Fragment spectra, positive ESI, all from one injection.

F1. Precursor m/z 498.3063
81.0701 (239, C6H9+), 83.0493 (172, C5H7O+), 85.0649 (126, C5H9O+), 93.0700 (248, C7H9+), 95.0492 (273, C6H7O+), 95.0856 (208, C7H11+), 97.0648 (119, C6H9O+), 105.0699 (148, C8H9+), 107.0855 (280, C8H11+), 109.0649 (235, C7H9O+), 109.1012 (999, C8H13+), 110.1046 (361), 119.0856 (164, C9H11+), 121.0649 (153, C8H9O+), 121.1012 (168, C9H13+), 123.0805 (118, C8H11O+), 123.1168 (133, C9H15+), 127.0754 (139, C7H11O2+), 133.1012 (157, C10H13+), 135.0805 (161, C9H11O+), 145.1012 (175, C11H13+), 147.0805 (130, C10H11O+), 147.1168 (120, C11H15+), 151.1117 (118, C10H15O+), 155.0704 (187, C8H11O3+), 159.1170 (145, C12H15+), 161.0963 (123, C11H13O+), 171.1017 (134, C9H15O3+), 173.0964 (116, C12H13O+), 175.1117 (116, C12H15O+), 321.1330 (147), 339.1463 (148), 413.2357 (122), 427.2483 (195, C26H35O5+ (loss of H9NO3)), 445.2601 (299), 463.2753 (201)
Annotation: Ion C26H44NO8+, likely [M+NH4]+ of C26H40O8; structure open. Estimated probability 0.99. Eluted at 9.7 min.

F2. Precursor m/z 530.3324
79.0544 (116, C6H7+), 81.0701 (151, C6H9+), 93.0700 (175, C7H9+), 95.0493 (132, C6H7O+), 95.0856 (209, C7H11+), 97.0649 (129, C6H9O+), 105.0700 (149, C8H9+), 107.0856 (232, C8H11+), 109.0649 (192, C7H9O+), 109.1012 (165, C8H13+), 119.0856 (156, C9H11+), 121.0648 (129, C8H9O+), 121.1012 (146, C9H13+), 123.0806 (166, C8H11O+), 124.1122 (318), 131.0856 (139, C10H11+), 133.1013 (165, C10H13+), 135.0804 (221, C9H11O+), 145.1012 (141, C11H13+), 149.0962 (113, C10H13O+), 157.1014 (111, C12H13+), 159.1170 (138, C12H15+), 161.0959 (125, C11H13O+), 349.2161 (123), 367.2274 (205, C24H31O3+), 377.2098 (112), 385.2397 (130), 395.2224 (198), 399.2539 (313, C25H35O4+), 403.2517 (152), 413.2335 (347, C25H33O5+), 427.2489 (659, C26H35O5+), 445.2595 (999, C26H37O6+ (loss of CH11NO3)), 463.2732 (371), 477.2892 (191), 494.3630 (123)
Annotation: Composition C27H48NO9+; not identified further. Estimated probability 0.99. Eluted at 9.6 min.

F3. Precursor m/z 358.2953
81.0700 (30), 93.0699 (35), 95.0856 (45, C7H11+), 99.0441 (999, C5H7O2+), 107.0855 (42, C8H11+), 109.1012 (40, C8H13+), 119.0855 (31), 121.0648 (25), 121.1012 (39), 123.0804 (29), 130.0862 (51, C6H12NO2+), 133.1012 (31), 135.1168 (37), 181.0861 (31), 203.1433 (27), 217.1223 (26), 231.1382 (56), 245.1537 (28), 245.1902 (27), 249.1478 (28), 259.1331 (43), 263.1644 (56), 263.2007 (55, C17H27O2+ (loss of C3H13NO2)), 273.1850 (43), 277.1074 (45), 277.1435 (29), 284.2585 (63, C17H34NO2+ (loss of C3H6O2)), 291.1595 (87), 291.1955 (170), 299.2220 (46, C17H31O4+ (loss of C3H9N)), 309.1331 (37), 309.1698 (64), 309.2062 (30), 323.1854 (41), 323.2220 (33), 358.2953 (344, C20H40NO4+ precursor)
Annotation: Composition C20H40NO4+; not identified further. Estimated probability 0.99. Eluted at 9.6 min.

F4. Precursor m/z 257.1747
79.0544 (33), 81.0700 (143, C6H9+), 83.0856 (53, C6H11+), 91.0542 (51, C7H7+), 93.0699 (58, C7H9+), 95.0855 (205, C7H11+), 97.0648 (55, C6H9O+), 97.1012 (37), 99.0804 (25), 105.0699 (89, C8H9+), 107.0855 (53, C8H11+), 109.0648 (44, C7H9O+), 109.1012 (37), 111.0805 (35), 119.0856 (142, C9H11+), 121.1012 (70, C9H13+), 123.0804 (109, C8H11O+), 129.0699 (30), 133.1012 (127, C10H13+), 135.1168 (76, C10H15+), 137.0962 (24), 137.1325 (98, C10H17+), 145.1011 (26), 147.1169 (90, C11H15+), 161.1325 (615, C12H17+ (loss of C2H8O4)), 165.1274 (56, C11H17O+ (loss of C3H8O3)), 171.1169 (142, C13H15+ (loss of CH10O4)), 179.1431 (413, C12H19O+ (loss of C2H6O3)), 189.1274 (247, C13H17O+ (loss of CH8O3)), 197.1536 (45, C12H21O2+ (loss of C2H4O2)), 199.1119 (36), 207.1380 (284, C13H19O2+ (loss of CH6O2)), 225.1487 (144, C13H21O3+ (loss of CH4O)), 239.1426 (25), 239.1643 (64, C14H23O3+ (loss of H2O)), 243.1592 (999, C13H23O4+ (loss of CH2))
Annotation: Composition C14H25O4+; not identified further. Estimated probability 1.00. Eluted at 9.7 min.

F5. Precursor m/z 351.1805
81.0701 (300, C6H9+), 83.0493 (723, C5H7O+), 93.0700 (310, C7H9+), 95.0855 (332, C7H11+), 107.0856 (420, C8H11+), 109.0648 (312, C7H9O+), 109.1012 (329, C8H13+), 119.0856 (362, C9H11+), 121.1012 (350, C9H13+), 123.0804 (363, C8H11O+), 131.0856 (267, C10H11+), 133.1012 (325, C10H13+), 135.0805 (270, C9H11O+), 135.1169 (277, C10H15+), 145.1013 (331, C11H13+), 147.1168 (341, C11H15+), 149.0962 (363, C10H13O+), 159.1171 (299, C12H15+), 161.1326 (332, C12H17+), 163.1117 (304, C11H15O+), 167.0705 (691, C9H11O3+), 171.1168 (290, C13H15+), 181.0867 (312, C10H13O3+), 191.1070 (284, C12H15O2+), 219.1016 (555, C13H15O3+), 231.1382 (292, C15H19O2+), 237.1112 (267), 241.1225 (267, C16H17O2+), 251.1278 (999, C14H19O4+), 259.1347 (339), 273.1507 (301), 291.1614 (292), 301.1455 (471), 301.1818 (276), 319.1560 (352), 351.1823 (627, C19H27O6+ precursor)
Annotation: Composition C19H27O6+; not identified further. Estimated probability 0.97. Eluted at 9.6 min.

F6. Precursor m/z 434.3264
81.0701 (15), 85.0649 (12), 91.0543 (13), 93.0699 (37), 95.0492 (12), 95.0855 (17), 97.0648 (11), 105.0700 (11), 107.0855 (16), 109.0649 (14), 109.1014 (10), 112.1121 (999, C7H14N+), 119.0856 (13), 121.1012 (11), 133.1013 (13), 135.0803 (12), 137.0597 (15), 159.1166 (11), 164.1435 (15), 177.1275 (36), 266.2119 (13), 398.3055 (32), 416.3164 (214, C26H42NO3+ (loss of H2O)), 434.3268 (629, C26H44NO4+ precursor)
Annotation: Composition C26H44NO4+; not identified further. Class: Steroids and steroid derivatives. Estimated probability 1.00. Eluted at 9.7 min.

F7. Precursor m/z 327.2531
79.0544 (183, C6H7+), 81.0700 (383, C6H9+), 85.1013 (990, C6H13+), 91.0542 (635, C7H7+), 93.0699 (336, C7H9+), 95.0855 (533, C7H11+), 97.0648 (173, C6H9O+), 97.1012 (174, C7H13+), 98.9842 (200), 105.0699 (172, C8H9+), 107.0855 (352, C8H11+), 109.1012 (260, C8H13+), 113.0961 (999, C7H13O+), 119.0856 (245, C9H11+), 121.1012 (592, C9H13+), 125.0961 (180, C8H13O+), 131.0856 (199, C10H11+), 133.1012 (238, C10H13+), 135.0805 (163, C9H11O+), 135.1168 (187, C10H15+), 137.0961 (165, C9H13O+), 139.1118 (416, C9H15O+), 141.1274 (186, C9H17O+), 147.1168 (249, C11H15+), 149.0962 (359, C10H13O+), 155.1066 (263, C9H15O2+), 165.1275 (327, C11H17O+), 167.1068 (210, C10H15O2+), 183.1380 (362, C11H19O2+), 203.1065 (174), 231.1746 (174, C16H23O+ (loss of C3H12O3)), 249.1853 (173, C16H25O2+ (loss of C3H10O2)), 277.1806 (221), 277.2163 (972, C18H29O2+ (loss of CH6O2)), 295.2262 (561, C18H31O3+ (loss of CH4O)), 309.2426 (453, C19H33O3+ (loss of H2O))
Annotation: Ion C19H35O4+, likely [M+H]+ of C19H34O4; structure open. Class: Fatty Acyls. Estimated probability 0.93. Eluted at 9.7 min.

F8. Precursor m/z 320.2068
81.0701 (79, C6H9+), 83.0493 (128, C5H7O+), 83.0857 (368, C6H11+), 95.0856 (116, C7H11+), 97.0649 (113, C6H9O+), 101.0597 (92, C5H9O2+), 107.0855 (77, C8H11+), 109.1012 (150, C8H13+), 111.0441 (713, C6H7O2+), 111.0805 (363, C7H11O+), 115.0754 (917, C6H11O2+), 119.0857 (114, C9H11+), 123.1168 (65, C9H15+), 129.0547 (451, C6H9O3+), 129.0910 (219, C7H13O2+), 133.1013 (271, C10H13+), 137.0962 (140, C9H13O+), 143.0704 (699, C7H11O3+), 143.1068 (811, C8H15O2+), 151.1119 (187, C10H15O+), 161.0811 (999, C7H13O4+), 161.0959 (136, C11H13O+), 165.0911 (130, C10H13O2+), 169.1223 (75, C10H17O2+), 179.1068 (407), 183.1382 (75, C11H19O2+), 197.1176 (118), 207.1017 (119, C12H15O3+), 211.1325 (176, C12H19O3+), 221.1178 (76, C13H17O3+ (loss of C2H13NO3)), 221.1535 (111, C14H21O2+ (loss of CH9NO4)), 239.1277 (163, C13H19O4+ (loss of C2H11NO2)), 243.1600 (84, C13H23O4+ (loss of C2H7NO2)), 253.1806 (75), 271.1564 (120), 289.1651 (462, C14H25O6+ (loss of CH5N))
Annotation: Ion C15H30NO6+, likely [M+NH4]+ of C15H26O6; structure open. Estimated probability 0.98. Eluted at 9.7 min.

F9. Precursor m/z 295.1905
81.0701 (49, C6H9+), 93.0699 (45, C7H9+), 95.0855 (58, C7H11+), 105.0700 (47, C8H9+), 107.0856 (64, C8H11+), 109.0649 (45, C7H9O+), 109.1012 (57, C8H13+), 119.0855 (60, C9H11+), 121.1012 (53, C9H13+), 123.0804 (50, C8H11O+), 133.1012 (63, C10H13+), 135.0802 (55, C9H11O+), 147.0805 (48, C10H11O+), 147.1168 (51, C11H15+), 149.0234 (999, C8H5O3+), 157.1013 (54, C12H13+), 161.0960 (60, C11H13O+), 175.1118 (84, C12H15O+), 189.0910 (50), 189.1275 (60, C13H17O+), 193.0859 (102, C11H13O3+), 203.1067 (83), 203.1432 (46, C14H19O+ (loss of C3H8O3)), 207.1013 (53, C12H15O3+ (loss of C5H12O)), 217.1229 (52, C14H17O2+ (loss of C3H10O2)), 217.1585 (51, C15H21O+ (loss of C2H6O3)), 221.1169 (86, C13H17O3+ (loss of C4H10O)), 235.1329 (68, C14H19O3+ (loss of C3H8O)), 235.1694 (89, C15H23O2+ (loss of C2H4O2)), 245.1537 (128, C16H21O2+ (loss of CH6O2)), 249.1486 (101, C15H21O3+ (loss of C2H6O)), 263.1281 (43), 263.1640 (84, C16H23O3+ (loss of CH4O)), 277.1437 (67), 277.1798 (94, C17H25O3+ (loss of H2O)), 295.1926 (49, C17H27O4+ precursor)
Annotation: Ion C17H27O4+, likely [M+H]+ of C17H26O4; structure open. Estimated probability 0.94. Eluted at 9.6 min.

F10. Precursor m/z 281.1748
81.0701 (38), 89.0598 (138), 90.0631 (49), 93.0699 (39), 95.0855 (44, C7H11+), 101.0597 (39), 105.0335 (68, C7H5O+), 105.0699 (39), 107.0855 (45, C8H11+), 109.1012 (37), 119.0855 (60, C9H11+), 121.0648 (35), 121.1011 (45, C9H13+), 123.0804 (38), 133.1010 (52, C10H13+), 147.0806 (39), 147.1168 (45, C11H15+), 151.0964 (78, C6H15O4+), 151.1116 (41, C10H15O+), 152.0999 (57), 161.0961 (50, C11H13O+), 161.1326 (42, C12H17+), 163.0754 (58, C10H11O2+), 165.0911 (126, C10H13O2+), 165.1274 (57, C11H17O+), 189.0912 (47), 189.1275 (67, C13H17O+ (loss of C3H8O3)), 193.0860 (40, C11H13O3+ (loss of C5H12O)), 203.1432 (60, C14H19O+ (loss of C2H6O3)), 207.1380 (380, C13H19O2+ (loss of C3H6O2)), 221.1172 (72, C13H17O3+ (loss of C3H8O)), 221.1530 (78, C14H21O2+ (loss of C2H4O2)), 231.1381 (59, C15H19O2+ (loss of CH6O2)), 249.1486 (999, C15H21O3+ (loss of CH4O)), 264.2251 (68), 281.1754 (171, C16H25O4+ precursor)
Annotation: Composition C16H25O4+; not identified further. Estimated probability 1.00. Eluted at 9.7 min.

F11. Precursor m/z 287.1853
79.0544 (54, C6H7+), 81.0700 (165, C6H9+), 83.0493 (81, C5H7O+), 93.0699 (83, C7H9+), 95.0855 (147, C7H11+), 97.0648 (58, C6H9O+), 107.0856 (116, C8H11+), 109.1012 (65, C8H13+), 111.0441 (378, C6H7O2+), 117.0698 (41, C9H9+), 119.0855 (44, C9H11+), 121.0649 (43, C8H9O+), 121.1012 (70, C9H13+), 123.1168 (104, C9H15+), 125.0598 (39), 131.0856 (54, C10H11+), 133.1012 (50, C10H13+), 135.1169 (94, C10H15+), 143.0856 (39), 145.1012 (140, C11H13+), 149.1326 (152, C11H17+), 159.1169 (161, C12H15+), 163.1117 (45), 167.1431 (538, C11H19O+), 169.1013 (60, C13H13+), 177.1274 (181, C12H17O+), 187.1118 (115, C13H15O+), 191.1796 (58, C14H23+ (loss of CH4O5)), 195.1379 (337, C12H19O2+ (loss of C3H8O3)), 205.1224 (284, C13H17O2+ (loss of C2H10O3)), 223.1329 (502, C13H19O3+ (loss of C2H8O2)), 227.1457 (39), 238.1520 (46), 241.1434 (999, C13H21O4+ (loss of C2H6O)), 255.1581 (65), 269.1533 (49)
Annotation: Ion C15H27O5+, likely [M+H]+ of C15H26O5; structure open. Estimated probability 0.99. Eluted at 9.8 min.

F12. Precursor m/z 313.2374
81.0701 (224, C6H9+), 83.0857 (234, C6H11+), 85.0649 (128, C5H9O+), 93.0699 (132, C7H9+), 95.0855 (389, C7H11+), 97.0648 (114, C6H9O+), 107.0855 (258, C8H11+), 109.0649 (110, C7H9O+), 109.1012 (999, C8H13+), 111.1169 (110, C8H15+), 115.0754 (160, C6H11O2+), 119.0856 (144, C9H11+), 121.1012 (225, C9H13+), 123.0805 (137, C8H11O+), 123.1168 (354, C9H15+), 125.0962 (172, C8H13O+), 127.1118 (119, C8H15O+), 133.1012 (165, C10H13+), 135.1169 (214, C10H15+), 137.0962 (95, C9H13O+), 137.1325 (172, C10H17+), 141.0911 (89, C8H13O2+), 143.1066 (142, C8H15O2+), 147.1170 (114, C11H15+), 149.1326 (199, C11H17+), 151.1483 (180, C11H19+), 161.0960 (96, C11H13O+), 161.1326 (114, C12H17+), 171.1017 (100, C9H15O3+), 175.1482 (107), 191.1793 (123, C14H23+), 231.2109 (221, C17H27+ (loss of CH6O4)), 239.1438 (217), 249.2214 (100, C17H29O+ (loss of CH2O2 + H2O)), 263.1650 (127), 295.2253 (104)
Annotation: Composition C18H33O4+; not identified further. Estimated probability 1.00. Eluted at 9.8 min.

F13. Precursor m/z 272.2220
79.0544 (19), 81.0700 (79, C6H9+), 83.0856 (46, C6H11+), 93.0699 (32), 95.0855 (146, C7H11+), 97.0648 (22), 97.1012 (55, C7H13+), 107.0855 (52, C8H11+), 109.1012 (52, C8H13+), 111.0805 (25), 111.1169 (23), 119.0855 (14), 121.1012 (118, C9H13+), 123.1168 (14), 124.1121 (26), 125.0961 (18), 135.1168 (59, C10H15+), 138.1278 (43, C9H16N+), 145.1011 (17), 152.1434 (25), 177.1638 (179, C13H21+ (loss of C2H9NO3)), 184.1050 (17), 187.1481 (60, C14H19+ (loss of CH11NO3)), 194.1903 (202, C13H24N+ (loss of C2H6O3)), 195.1744 (89, C13H23O+ (loss of C2H7NO2)), 204.1747 (24), 205.1587 (16), 212.2009 (40, C13H26NO+ (loss of C2H4O2)), 219.1744 (19), 222.1852 (79, C14H24NO+ (loss of CH6O2)), 223.1693 (18), 237.1851 (72, C15H25O2+ (loss of H2O + NH3)), 240.1958 (999, C14H26NO2+ (loss of CH4O)), 241.1795 (17), 255.1955 (17), 272.2216 (19, C15H30NO3+ precursor)
Annotation: Composition C15H30NO3+; not identified further. Estimated probability 1.00. Eluted at 9.7 min.

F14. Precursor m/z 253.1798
81.0701 (495, C6H9+), 93.0700 (298, C7H9+), 95.0855 (476, C7H11+), 105.0699 (394, C8H9+), 107.0856 (365, C8H11+), 109.0648 (265, C7H9O+), 109.1012 (351, C8H13+), 115.0390 (588, C5H7O3+), 119.0856 (670, C9H11+), 121.1012 (312, C9H13+), 123.0805 (349, C8H11O+), 123.1168 (304, C9H15+), 133.1012 (750, C10H13+), 135.1169 (261, C10H15+), 137.0597 (349, C8H9O2+), 137.0961 (276, C9H13O+), 147.0805 (295), 147.1169 (366, C11H15+), 151.0755 (451, C9H11O2+), 151.1118 (372, C10H15O+), 161.0598 (565), 161.0961 (768), 161.1325 (379, C12H17+ (loss of C3H8O3)), 175.1119 (402, C12H15O+ (loss of C3H10O2)), 175.1482 (648, C13H19+ (loss of C2H6O3)), 179.1068 (850, C11H15O2+ (loss of C4H10O)), 189.0911 (318), 193.1224 (651, C12H17O2+ (loss of C3H8O)), 193.1589 (353, C13H21O+ (loss of C2H4O2)), 203.1431 (272, C14H19O+ (loss of CH6O2)), 221.1181 (538), 221.1538 (999, C14H21O2+ (loss of CH4O)), 235.1129 (647), 235.1693 (404, C15H23O2+ (loss of H2O)), 239.0703 (276), 253.1805 (821, C15H25O3+ precursor)
Annotation: Composition C15H25O3+; not identified further. Estimated probability 1.00. Eluted at 9.8 min.

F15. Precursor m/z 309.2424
81.0700 (465, C6H9+), 93.0699 (528, C7H9+), 95.0855 (515, C7H11+), 101.0598 (516, C5H9O2+), 105.0699 (347, C8H9+), 107.0856 (540, C8H11+), 109.1012 (413, C8H13+), 115.0390 (275, C5H7O3+), 119.0856 (435, C9H11+), 121.1012 (479, C9H13+), 123.0804 (324, C8H11O+), 125.0961 (278, C8H13O+), 129.0546 (521, C6H9O3+), 131.0856 (321, C10H11+), 133.1012 (403, C10H13+), 135.0804 (272, C9H11O+), 135.1168 (359, C10H15+), 145.1012 (515, C11H13+), 147.1168 (334, C11H15+), 149.0961 (574, C10H13O+), 157.1013 (269, C12H13+), 157.1221 (315, C9H17O2+), 158.1257 (421), 163.1117 (999, C11H15O+), 165.1275 (283, C11H17O+), 171.1168 (325), 177.0910 (398), 189.1273 (294), 217.1225 (391), 231.1381 (496), 249.1488 (487), 259.1332 (589), 277.1438 (609), 277.1801 (372), 277.2164 (706, C18H29O2+ (loss of CH4O)), 291.1954 (266)
Annotation: Composition C19H33O3+; not identified further. Estimated probability 1.00. Eluted at 9.7 min.

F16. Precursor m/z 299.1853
81.0701 (16), 93.0699 (13), 95.0855 (20), 105.0699 (13), 107.0855 (19), 109.1012 (20), 119.0855 (18), 121.0648 (14), 121.1012 (17), 123.0804 (20), 133.1012 (16), 137.0962 (11), 141.0912 (10), 147.1169 (28), 151.0754 (13), 157.1012 (11), 161.1325 (21), 165.0911 (101, C10H13O2+), 165.1274 (33), 171.1168 (17), 175.1118 (11), 179.1432 (12), 189.1275 (40, C13H17O+), 193.0859 (25), 203.1432 (10), 207.1380 (292, C13H19O2+ (loss of C3H8O3)), 211.0963 (20), 217.1226 (22), 221.1532 (22), 231.1382 (13), 235.1326 (20), 249.1486 (999, C15H21O3+ (loss of CH6O2)), 267.1600 (21), 281.1750 (346, C16H25O4+ (loss of H2O))
Annotation: Composition C16H27O5+; not identified further. Estimated probability 1.00. Eluted at 9.7 min.

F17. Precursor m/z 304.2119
79.0544 (16), 81.0700 (79, C6H9+), 83.0492 (34), 85.0284 (12), 91.0542 (14), 93.0698 (21), 95.0855 (40, C7H11+), 97.0647 (21), 99.0440 (13), 99.0804 (15), 107.0854 (40, C8H11+), 109.1011 (13), 111.0440 (193, C6H7O2+), 115.0389 (15), 121.0647 (13), 121.1011 (17), 123.1167 (58, C9H15+), 125.0596 (16), 133.1010 (15), 135.1167 (34), 139.0752 (12), 145.1011 (54, C11H13+), 149.1325 (71, C11H17+), 156.1746 (23), 159.1168 (67, C12H15+), 163.1117 (19), 167.1430 (322, C11H19O+), 169.1010 (27), 177.1273 (95, C12H17O+), 187.1116 (54, C13H15O+), 195.1379 (202, C12H19O2+), 205.1222 (166, C13H17O2+ (loss of C2H13NO3)), 223.1328 (376, C13H19O3+ (loss of C2H11NO2)), 227.1272 (12), 241.1434 (999, C13H21O4+ (loss of C2H9NO)), 255.1590 (305, C14H23O4+ (loss of CH7NO))
Annotation: Composition C15H30NO5+; not identified further. Estimated probability 1.00. Eluted at 9.8 min.

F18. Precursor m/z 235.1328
81.0701 (113, C6H9+), 91.0543 (87, C7H7+), 93.0700 (122, C7H9+), 95.0856 (121, C7H11+), 105.0699 (136, C8H9+), 107.0855 (161, C8H11+), 119.0856 (214, C9H11+), 121.1012 (118, C9H13+), 123.0805 (103, C8H11O+), 131.0856 (115, C10H11+), 133.1012 (221, C10H13+), 135.0804 (117, C9H11O+), 143.0856 (103, C11H11+ (loss of C3H8O3)), 145.1012 (112, C11H13+ (loss of C3H6O3)), 147.0805 (133, C10H11O+ (loss of C4H8O2)), 147.1169 (175, C11H15+ (loss of C3H4O3)), 151.0755 (73, C9H11O2+ (loss of C5H8O)), 157.1013 (136, C12H13+ (loss of C2H6O3)), 159.1172 (73, C12H15+ (loss of C2H4O3)), 161.0599 (87, C10H9O2+ (loss of C4H10O)), 161.0962 (222, C11H13O+ (loss of C3H6O2)), 161.1325 (201, C12H17+ (loss of C2H2O3)), 163.0754 (768, C10H11O2+ (loss of C4H8O)), 165.1274 (142, C11H17O+ (loss of C3H2O2)), 171.1170 (229, C13H15+ (loss of CH2O2 + H2O)), 173.1325 (80, C13H17+ (loss of CH2O3)), 175.0758 (100, C11H11O2+ (loss of C3H8O)), 175.1119 (412, C12H15O+ (loss of C2H4O2)), 175.1479 (131), 189.1275 (288, C13H17O+ (loss of CH2O2)), 199.1117 (113, C14H15O+ (loss of 2 H2O)), 203.1068 (191, C13H15O2+ (loss of CH4O)), 207.1380 (122, C13H19O2+ (loss of CO)), 217.1226 (460, C14H17O2+ (loss of H2O)), 217.1564 (85), 235.1328 (999, C14H19O3+ precursor)
Annotation: Composition C14H19O3+; not identified further. Estimated probability 1.00. Eluted at 9.7 min.

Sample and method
MS platform: Q Exactive
Preparation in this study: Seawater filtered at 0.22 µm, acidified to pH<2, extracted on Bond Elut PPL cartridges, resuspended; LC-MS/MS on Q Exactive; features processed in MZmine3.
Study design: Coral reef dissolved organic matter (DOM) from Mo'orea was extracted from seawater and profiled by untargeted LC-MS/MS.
Sample metadata: run type: standard; method: Q Exactive LC-MS/MS, PPL extract
Study: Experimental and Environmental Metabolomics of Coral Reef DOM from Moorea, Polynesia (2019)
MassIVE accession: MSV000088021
